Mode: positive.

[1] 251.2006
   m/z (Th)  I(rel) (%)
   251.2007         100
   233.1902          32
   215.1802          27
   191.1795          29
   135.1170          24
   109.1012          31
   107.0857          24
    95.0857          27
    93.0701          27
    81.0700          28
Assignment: Likely formula C16H26O2 ([M+H]+, ion C16H27O2+). Confidence 0.92. It comes off at 1325 s.
Peaks:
- m/z 81.0700 C6H9+ loss of C10H18O2
- m/z 93.0701 C7H9+ loss of C9H18O2
- m/z 95.0857 C7H11+ loss of C9H16O2
- m/z 107.0857 C8H11+ loss of C8H16O2
- m/z 109.1012 C8H13+ loss of C8H14O2
- m/z 135.1170 C10H15+ loss of C6H12O2
- m/z 191.1795 C14H23+ loss of C2H4O2
- m/z 215.1802 C16H23+ loss of 2 H2O
- m/z 233.1902 C16H25O+ loss of H2O
- m/z 251.2007 C16H27O2+ (precursor)
Possible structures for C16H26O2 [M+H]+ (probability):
- Sclareolide, CC1(C)CCCC2(C)C1CCC1(C)OC(=O)CC12 11%
- not listed 89%

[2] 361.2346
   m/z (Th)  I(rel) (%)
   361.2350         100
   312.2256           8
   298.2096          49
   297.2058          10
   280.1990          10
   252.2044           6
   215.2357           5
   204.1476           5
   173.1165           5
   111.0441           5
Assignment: Not annotated. It comes off at 1373 s.

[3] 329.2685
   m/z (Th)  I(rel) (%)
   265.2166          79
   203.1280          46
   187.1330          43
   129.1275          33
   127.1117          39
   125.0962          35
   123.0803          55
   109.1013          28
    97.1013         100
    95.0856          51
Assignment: Likely formula C19H36O4 ([M+H]+, ion C19H37O4+). Confidence 0.87. It comes off at 1419 s.
Peaks:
- m/z 95.0856 C7H11+
- m/z 97.1013 C7H13+
- m/z 109.1013 C8H13+
- m/z 123.0803 C8H11O+
- m/z 125.0962 C8H13O+
- m/z 127.1117 C8H15O+
- m/z 129.1275 C8H17O+
- m/z 187.1330 C10H19O3+ loss of C9H18O
- m/z 203.1280 C10H19O4+ loss of C9H18
- m/z 265.2166 C17H29O2+ loss of C2H8O2

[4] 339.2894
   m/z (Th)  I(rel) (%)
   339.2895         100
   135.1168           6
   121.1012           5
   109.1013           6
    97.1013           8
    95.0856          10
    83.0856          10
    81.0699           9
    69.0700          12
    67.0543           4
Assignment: The ion is C21H39O3+. Confidence 1.00. It comes off at 1490 s.
Peaks:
- m/z 67.0543 C5H7+
- m/z 69.0700 C5H9+
- m/z 81.0699 C6H9+
- m/z 83.0856 C6H11+
- m/z 95.0856 C7H11+
- m/z 97.1013 C7H13+
- m/z 109.1013 C8H13+
- m/z 121.1012 C9H13+
- m/z 135.1168 C10H15+
- m/z 339.2895 C21H39O3+ (precursor)

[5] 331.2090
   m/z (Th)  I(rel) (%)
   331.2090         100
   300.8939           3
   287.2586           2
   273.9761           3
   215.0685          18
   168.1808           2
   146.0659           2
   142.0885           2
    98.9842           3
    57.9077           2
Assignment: Not annotated. It comes off at 1433 s.

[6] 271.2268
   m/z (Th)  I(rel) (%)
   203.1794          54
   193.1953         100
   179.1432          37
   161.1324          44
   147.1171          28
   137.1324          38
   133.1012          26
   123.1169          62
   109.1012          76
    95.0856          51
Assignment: The ion is C16H31O3+. Confidence 1.00. It comes off at 1327 s.
Peaks:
- m/z 95.0856 C7H11+ loss of C9H20O3
- m/z 109.1012 C8H13+ loss of C8H18O3
- m/z 123.1169 C9H15+ loss of C7H16O3
- m/z 133.1012 C10H13+ loss of C6H18O3
- m/z 137.1324 C10H17+ loss of C6H14O3
- m/z 147.1171 C11H15+ loss of C5H16O3
- m/z 193.1953 C14H25+ loss of C2H6O3
- m/z 203.1794 C15H23+ loss of CH8O3

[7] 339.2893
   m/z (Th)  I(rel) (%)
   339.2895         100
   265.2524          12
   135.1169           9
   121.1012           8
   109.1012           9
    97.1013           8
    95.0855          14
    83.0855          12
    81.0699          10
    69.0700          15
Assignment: The ion is C21H39O3+. Confidence 1.00. It comes off at 1418 s.
Peaks:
- m/z 69.0700 C5H9+
- m/z 81.0699 C6H9+
- m/z 83.0855 C6H11+
- m/z 95.0855 C7H11+
- m/z 97.1013 C7H13+
- m/z 109.1012 C8H13+
- m/z 121.1012 C9H13+
- m/z 135.1169 C10H15+
- m/z 265.2524 C18H33O+ loss of C3H6O2
- m/z 339.2895 C21H39O3+ (precursor)

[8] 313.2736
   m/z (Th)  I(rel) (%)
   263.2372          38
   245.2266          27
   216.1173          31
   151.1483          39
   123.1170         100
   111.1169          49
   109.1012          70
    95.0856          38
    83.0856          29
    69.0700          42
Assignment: Likely formula C19H36O3 ([M+H]+, ion C19H37O3+). Confidence 0.86. It comes off at 1445 s.
Peaks:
- m/z 69.0700 C5H9+
- m/z 83.0856 C6H11+
- m/z 95.0856 C7H11+
- m/z 109.1012 C8H13+
- m/z 111.1169 C8H15+
- m/z 123.1170 C9H15+ loss of C10H22O3
- m/z 151.1483 C11H19+ loss of C8H18O3
- m/z 245.2266 C18H29+ loss of CH8O3
- m/z 263.2372 C18H31O+ loss of CH6O2

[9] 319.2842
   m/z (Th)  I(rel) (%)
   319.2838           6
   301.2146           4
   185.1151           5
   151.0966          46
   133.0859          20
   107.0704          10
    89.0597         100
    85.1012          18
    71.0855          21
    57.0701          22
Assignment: [M+H]+ of Triethylene Glycol Monododecyl Ether (C18H38O4); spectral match. CCCCCCCCCCCCOCCOCCOCCO Chain, branch and double-bond positions are not determined. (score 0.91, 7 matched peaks). It comes off at 1402 s.
Peaks:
- m/z 57.0701 C4H9+
- m/z 71.0855 C5H11+
- m/z 85.1012 C6H13+
- m/z 107.0704 C4H11O3+
- m/z 151.0966 C6H15O4+ loss of C12H24
- m/z 319.2838 C18H39O4+ (precursor)

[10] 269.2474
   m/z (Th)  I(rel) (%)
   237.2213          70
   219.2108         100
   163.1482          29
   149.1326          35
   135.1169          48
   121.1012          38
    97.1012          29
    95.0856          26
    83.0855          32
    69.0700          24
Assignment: The ion is C17H33O2+. Confidence 1.00. It comes off at 1404 s.
Peaks:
- m/z 69.0700 C5H9+
- m/z 83.0855 C6H11+ loss of C11H22O2
- m/z 95.0856 C7H11+ loss of C10H22O2
- m/z 97.1012 C7H13+ loss of C10H20O2
- m/z 121.1012 C9H13+ loss of C8H20O2
- m/z 135.1169 C10H15+ loss of C7H18O2
- m/z 219.2108 C16H27+ loss of CH6O2
- m/z 237.2213 C16H29O+ loss of CH4O

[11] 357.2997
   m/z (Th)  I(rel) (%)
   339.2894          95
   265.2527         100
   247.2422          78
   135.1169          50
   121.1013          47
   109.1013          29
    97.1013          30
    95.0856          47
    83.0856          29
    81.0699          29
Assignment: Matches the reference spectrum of MG 18:1: C21H40O4, ion [M+H]+. It comes off at 1417 s.
Peaks:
- m/z 81.0699 C6H9+
- m/z 83.0856 C6H11+
- m/z 95.0856 C7H11+
- m/z 97.1013 C7H13+
- m/z 109.1013 C8H13+
- m/z 121.1013 C9H13+
- m/z 135.1169 C10H15+
- m/z 247.2422 C18H31+ loss of C3H10O4
- m/z 265.2527 C18H33O+ loss of C3H8O3
- m/z 339.2894 C21H39O3+ loss of H2O

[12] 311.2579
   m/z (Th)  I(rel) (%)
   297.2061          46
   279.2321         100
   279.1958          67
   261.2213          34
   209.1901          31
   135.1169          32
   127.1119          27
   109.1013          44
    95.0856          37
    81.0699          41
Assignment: The ion is C19H35O3+. Confidence 0.99. It comes off at 1347 s.
Peaks:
- m/z 81.0699 C6H9+
- m/z 95.0856 C7H11+
- m/z 109.1013 C8H13+
- m/z 127.1119 C8H15O+ loss of C11H20O2
- m/z 135.1169 C10H15+ loss of C9H20O3
- m/z 209.1901 C14H25O+ loss of C5H10O2
- m/z 261.2213 C18H29O+ loss of CH6O2
- m/z 279.2321 C18H31O2+ loss of CH4O

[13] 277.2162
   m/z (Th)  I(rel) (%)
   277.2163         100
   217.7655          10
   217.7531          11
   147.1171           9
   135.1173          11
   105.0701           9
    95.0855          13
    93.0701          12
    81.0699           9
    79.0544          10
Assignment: The ion is C18H29O2+. Confidence 1.00. It comes off at 1479 s.
Peaks:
- m/z 79.0544 C6H7+ loss of C12H22O2
- m/z 81.0699 C6H9+ loss of C12H20O2
- m/z 93.0701 C7H9+ loss of C11H20O2
- m/z 95.0855 C7H11+ loss of C11H18O2
- m/z 105.0701 C8H9+ loss of C10H20O2
- m/z 135.1173 C10H15+ loss of C8H14O2
- m/z 147.1171 C11H15+ loss of C7H14O2
- m/z 277.2163 C18H29O2+ (precursor)

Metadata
Source given for the study: environmental samples
Extract: PPL solid-phase extraction
Method: laboratory 24
Material: algae extract 45% in marine DOM
Data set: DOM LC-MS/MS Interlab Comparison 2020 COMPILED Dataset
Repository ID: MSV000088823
